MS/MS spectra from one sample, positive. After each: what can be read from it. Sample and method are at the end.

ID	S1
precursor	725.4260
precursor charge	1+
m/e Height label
299.1991 4.36 C20H27O2+
309.1885 5.83 C14H29O7+
327.1971 6.18 C21H27O3+
345.2045 11.71 C21H29O4+
361.1980 10.44
363.2159 100.00 C21H31O5+
364.2191 24.17
$$$$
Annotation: The ion is C42H61O10+. Likely class: Steroids and steroid derivatives. Retention 5.4 min.

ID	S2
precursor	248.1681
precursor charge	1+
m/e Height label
135.1169 10.25 C10H15+
153.1272 18.84 C10H17O+ (C2H9NOS lost)
171.1376 9.35 C10H19O2+ (C2H7NS lost)
231.1414 100.00 C12H23O2S+ (NH3 lost)
232.1450 11.66
248.1678 31.84 precursor
$$$$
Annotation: Ion formula probably C12H26NO2S+. Retention 5.4 min.

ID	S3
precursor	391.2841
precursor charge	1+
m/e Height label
125.0945 5.08
131.0847 5.17 C10H11+
133.1001 10.43 C10H13+
146.1046 5.36
147.1161 22.28 C11H15+
149.1326 5.36 C11H17+
159.1169 17.96 C12H15+
160.1192 5.36
161.1289 9.68
173.1223 6.20
177.1118 5.08
195.1395 10.24 C12H19O2+
213.1594 6.02
247.1712 10.06 C16H23O2+
254.2047 4.98
337.2514 6.30 C24H33O+ (3 H2O lost)
338.2527 7.89
355.2618 100.00 C24H35O2+ (2 H2O lost)
356.2669 13.90
373.2748 71.04 C24H37O3+ (H2O lost)
374.2793 18.80
391.2848 7.24 precursor
$$$$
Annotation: The ion is C24H39O4+. Likely class: Steroids and steroid derivatives. May be an in-source fragment. Retention 5.6 min.

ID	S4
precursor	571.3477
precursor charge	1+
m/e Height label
147.1170 4.09 C11H15+
159.1179 6.17 C12H15+
173.1324 5.05 C13H17+
337.2529 6.74
355.2629 76.37
356.2669 19.14
373.2739 100.00 C24H37O3+
374.2755 19.64
391.2837 23.55 C24H39O4+
392.2871 5.86
$$$$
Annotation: Likely formula C30H50O10 ([M+H]+, ion C30H51O10+). Likely class: Steroids and steroid derivatives. Retention 5.6 min.
Chance of each structure for C30H50O10 [M+H]+: CC(CCC(=O)O)C1CCC2C3C(O)C(OC4OC(CO)C(O)C(O)C4O)C4CC(O)CCC4(C)C3CCC12C (in silico): 0.09; CC(CCC(=O)O)C1CCC2C3C(O)C(O)C4CC(OC5OC(CO)C(O)C(O)C5O)CCC4(C)C3CCC12C: 0.06; other: 0.85

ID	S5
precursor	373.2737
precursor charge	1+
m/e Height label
93.0686 7.78 C7H9+
119.0871 9.11
133.0791 6.76
133.1020 6.61 C10H13+
135.1156 6.61 C10H15+
147.1161 8.81 C11H15+
151.1120 9.55 C10H15O+
159.1161 17.92 C12H15+
185.1364 8.96
198.1647 6.61
199.1544 8.96
205.1637 5.87
207.1380 7.34 C13H19O2+
211.1487 6.61 C16H19+
221.1526 8.51 C14H21O2+
273.1806 9.25
330.8281 6.76
337.2578 21.44
355.2643 100.00 C24H35O2+ (H2O lost)
356.2643 24.82
371.1636 7.78
373.2740 50.68 precursor
$$$$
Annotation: The ion is C24H37O3+. Likely class: Steroids and steroid derivatives. May be an in-source fragment. Retention 5.6 min.

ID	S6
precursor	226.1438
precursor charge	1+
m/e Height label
76.0388 100.00 C2H6NO2+
77.0402 4.72
81.0698 12.24 C6H9+
85.0471 5.01
91.0554 8.11 C7H7+
93.0698 7.82 C7H9+
105.0743 7.52
107.0832 11.21
109.0657 5.16 C7H9O+
109.1014 41.60 C8H13+
123.1160 38.50 C9H15+
124.1228 8.85
133.1012 51.90 C10H13+ (C2H7NO3 lost)
134.1084 9.00
144.0672 5.90
151.1122 60.94 C10H15O+ (C2H5NO2 lost)
152.1152 9.59
161.1343 4.87
170.0801 5.16 C8H12NO3+ (C4H8 lost)
180.1385 15.78 C11H18NO+ (CH2O2 lost)
208.1455 4.87
226.1444 80.52 precursor
$$$$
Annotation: The ion is C12H20NO3+. Likely class: Carboxylic acids and derivatives. Retention 5.7 min.

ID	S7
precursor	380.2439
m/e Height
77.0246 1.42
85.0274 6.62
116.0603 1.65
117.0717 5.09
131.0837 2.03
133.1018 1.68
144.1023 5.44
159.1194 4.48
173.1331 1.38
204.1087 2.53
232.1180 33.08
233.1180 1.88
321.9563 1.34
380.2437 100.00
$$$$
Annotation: Unassigned. Retention 5.7 min.

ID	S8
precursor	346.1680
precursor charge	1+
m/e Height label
179.1430 100.00 C12H19O+
180.1453 10.02
346.1685 67.68 precursor
$$$$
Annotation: The ion is C16H28NO5S+. Retention 6.3 min.

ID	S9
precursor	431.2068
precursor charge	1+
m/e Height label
85.0655 11.61 C5H9O+
111.0412 22.47
119.0848 39.33 C9H11+
129.0520 10.49
133.0640 100.00 C9H9O+
134.0712 8.99
135.0809 20.23 C9H11O+
151.0715 10.11
197.1986 13.85
204.9337 12.36
231.1967 8.61
239.0236 10.49
253.9859 8.61
272.9413 8.99
279.2389 8.61
281.1492 10.49
297.1322 47.19 C15H21O6+
298.1436 10.86
346.0179 8.61
384.2884 9.36
415.2098 23.60
429.2859 22.09
$$$$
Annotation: The ion is C24H31O7+. Retention 6.9 min.

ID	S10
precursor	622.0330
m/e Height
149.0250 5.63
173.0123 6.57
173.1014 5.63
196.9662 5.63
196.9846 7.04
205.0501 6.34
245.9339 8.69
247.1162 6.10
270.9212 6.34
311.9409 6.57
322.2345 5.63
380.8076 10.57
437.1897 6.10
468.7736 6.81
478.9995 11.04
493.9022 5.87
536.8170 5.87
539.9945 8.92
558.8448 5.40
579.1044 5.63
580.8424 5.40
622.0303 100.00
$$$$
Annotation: No annotation. Retention 7.5 min.

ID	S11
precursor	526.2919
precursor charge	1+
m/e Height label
91.0551 8.84 C7H7+
93.0719 10.04
133.1032 8.84
135.1095 10.85
161.1313 10.85 C12H17+
196.8586 9.64
208.0151 16.06 C9H7NO3P+
215.1771 9.23
225.1576 10.04
246.9043 11.65
343.2134 16.47
346.9258 11.24
352.8391 9.23
361.2697 8.44
370.8756 10.04
385.2737 100.00 C25H37O3+
386.2792 41.77
392.2507 9.64
392.9831 12.05
447.1980 12.05
523.3518 8.84
524.2710 10.44
$$$$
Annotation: lysophosphatidylethanolamine; LPE 22:6; C27H44NO7P; [M+H]+. The chain is known only by its carbons and double bonds. Retention 7.9 min.

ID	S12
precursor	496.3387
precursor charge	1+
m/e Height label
86.0979 3.10
104.1080 16.37 C5H14NO+
105.1095 5.53
124.9983 13.16
163.0178 3.98
173.0172 3.21
184.0725 60.50 C5H15NO4P+
185.0789 3.76
239.1259 3.43 C13H19O4+
263.8483 3.10
264.1405 3.10
272.1159 2.99
284.2574 3.32 C17H34NO2+
302.9772 4.20
311.3192 3.10
313.2752 4.53 C19H37O3+
319.8980 3.76
436.9333 4.43
473.9126 3.76
478.3292 4.43 C24H49NO6P+ (H2O lost)
485.9328 3.65
496.3398 100.00 precursor
$$$$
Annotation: LPC 16:0, C24H50NO7P, [M+H]+; lysophosphatidylcholine by its class-specific fragments. Branching and the place of the chain on the backbone are not determined. Retention 8.2 min.

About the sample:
Source: Mus musculus
Mass spectrometer: Bruker impact HD (Q-TOF)
Preparation in this study: Tissue and biofluid extracts analysed by LC-MS/MS on a Bruker impact HD Q-TOF.
Study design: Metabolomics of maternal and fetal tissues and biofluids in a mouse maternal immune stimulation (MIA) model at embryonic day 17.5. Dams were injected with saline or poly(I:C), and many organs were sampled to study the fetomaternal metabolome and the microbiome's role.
Sample metadata: time: embryonic day 17.5; material: urine; treatment: poly(I:C) (maternal immune stimulation)
Data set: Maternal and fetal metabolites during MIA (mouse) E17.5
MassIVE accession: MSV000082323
